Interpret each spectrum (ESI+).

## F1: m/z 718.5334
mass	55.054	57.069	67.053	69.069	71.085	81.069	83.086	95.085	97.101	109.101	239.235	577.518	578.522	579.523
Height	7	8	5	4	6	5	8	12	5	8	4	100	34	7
ion	C4H7+	C4H9+	-	-	C5H11+	C6H9+	C6H11+	C7H11+	C7H13+	C8H13+	-	C37H69O4+	-	-
Interpretation: PE 34:1, C39H76NO8P, [M+H]+; phosphatidylethanolamine by its class-specific fragments. Only the total of carbons and double bonds is known. It comes off at 20.3 min.

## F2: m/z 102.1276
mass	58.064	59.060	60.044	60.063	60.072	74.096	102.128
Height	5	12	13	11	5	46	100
ion	C3H8N+	-	-	-	-	C4H12N+	C6H16N+ precursor
Interpretation: Likely formula C6H15N ([M+H]+, ion C6H16N+). Class: Organonitrogen compounds. It comes off at 20.3 min.
Structure candidates for C6H15N [M+H]+, most likely first: Triethylamine, CCN(CC)CC, p=0.51 | hexylamine, CCCCCCN, p=0.14 | not listed, p=0.35

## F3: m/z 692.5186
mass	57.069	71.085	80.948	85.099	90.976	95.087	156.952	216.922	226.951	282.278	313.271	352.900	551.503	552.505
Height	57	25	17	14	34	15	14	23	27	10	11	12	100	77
ion	C4H9+	C5H11+	-	-	-	-	CH2O7P+	-	-	C18H36NO+	-	-	C35H67O4+	-
Interpretation: PE 32:0, C37H74NO8P, [M+H]+; phosphatidylethanolamine by its class-specific fragments. Only the total of carbons and double bonds is known. It comes off at 20.3 min.

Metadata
Organism: Pseudomonas aeruginosa
MS platform: timsTOF Pro
Sample: method: reversed-phase C18 LC-MS, ESI positive, timsTOF Pro; strain: isolate MHH17767; material: bacterial cell pellet; medium: LB medium; time: grown to OD600 about 2; extract: methanol
Title: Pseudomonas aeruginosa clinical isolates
